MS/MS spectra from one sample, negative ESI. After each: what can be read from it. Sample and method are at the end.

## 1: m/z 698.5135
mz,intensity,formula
253.217,100,C16H29O2-
698.517,19,precursor
78.958,13,O3P-
277.218,8,
462.300,6,C23H45NO6P-
301.807,4,
140.011,4,
301.774,4,
281.248,3,
288.167,3,
What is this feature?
Lipid PE O-34:3 (C39H74NO7P, [M-H]-); chains and positions are not fixed. Estimated probability 0.95. Retention 5.7 min. Collision energy 40.

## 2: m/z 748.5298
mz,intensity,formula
303.233,100,C20H31O2-
748.528,24,precursor
78.958,19,
462.300,12,
329.248,9,C22H33O2-
59.013,6,
140.010,6,
301.787,5,
259.244,4,C19H31-
444.289,4,
Best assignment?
C43H75NO7P-; most likely C43H76NO7P as [M-H]-. No structure assigned. Likely class: Glycerophospholipids. Estimated probability 1.00. Retention 5.8 min. Collision energy 40.

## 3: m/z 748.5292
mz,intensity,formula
303.232,100,C20H31O2-
329.248,65,C22H33O2-
748.527,58,precursor
78.958,54,
327.232,35,C22H31O2-
301.800,25,
462.299,21,C23H45NO6P-
305.248,20,C20H33O2-
336.340,14,
140.011,13,C2H7NO4P-
Annotation?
C43H75NO7P-; most likely C43H76NO7P as [M-H]-. No structure assigned. Estimated probability 0.96. Retention 5.7 min. Collision energy 40.

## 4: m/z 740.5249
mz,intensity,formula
279.233,100,C18H31O2-
281.248,77,C18H33O2-
305.248,47,C20H33O2-
740.522,38,precursor
78.958,26,O3P-
255.233,18,C16H31O2-
140.011,10,C2H7NO4P-
301.776,9,
253.216,8,C16H29O2-
196.037,6,C5H11NO5P-
What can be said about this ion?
Level 3: PE 18:1_18:2 | C41H76NO8P | [M-H]-. Retention 5.8 min. Collision energy 40.

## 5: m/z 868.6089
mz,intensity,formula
794.566,100,
281.249,89,C18H33O2-
305.251,69,
255.233,58,C16H31O2-
331.267,53,
78.958,48,O3P-
301.775,36,
301.814,31,
253.218,29,
333.281,25,
What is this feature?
[M+CH3COO]- of PC 16:1_22:3, C46H84NO8P (rule-based lipid annotation). Retention 5.7 min. Collision energy 40.

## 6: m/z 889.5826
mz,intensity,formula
889.584,100,precursor
78.958,57,O3P-
283.264,44,C18H35O2-
307.266,39,
301.774,33,
301.814,26,
152.996,23,C3H6O5P-
241.012,20,C6H10O8P-
96.969,18,H2O4P-
505.002,14,
Identity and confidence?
Lipid: PI 18:0_20:2 (C47H87O13P, [M-H]-). Retention 5.8 min. Collision energy 40.

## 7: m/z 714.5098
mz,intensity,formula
279.233,100,C18H31O2-
255.233,44,C16H31O2-
253.218,20,
714.510,19,precursor
301.804,18,
78.958,11,O3P-
281.249,11,C18H33O2-
140.012,7,C2H7NO4P-
251.202,6,C16H27O2-
295.258,6,
What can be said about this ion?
Fragments are those of a phosphatidylethanolamine. Mass fits PE 16:0_18:2, C39H74NO8P, as [M-H]-. Retention 5.8 min. Collision energy 40.

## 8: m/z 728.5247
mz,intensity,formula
267.233,100,C17H31O2-
281.249,86,C18H33O2-
253.217,47,C16H29O2-
728.533,36,
279.232,29,C18H31O2-
78.958,20,O3P-
301.794,13,
140.011,11,C2H7NO4P-
295.265,11,C19H35O2-
674.791,6,
What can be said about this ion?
phosphatidylethanolamine; PE 17:1_18:1; C40H76NO8P; [M-H]-. Double-bond positions are not determined. Retention 5.8 min. Collision energy 40.

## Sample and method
Sample origin: Homo sapiens; Rickettsia parkeri
Acquired on: Thermo Q Exactive HF hybrid Orbitrap
Material: A549 cells
Strain: A549
Treatment: Rickettsia parkeri infection
Time: 4 days
Title: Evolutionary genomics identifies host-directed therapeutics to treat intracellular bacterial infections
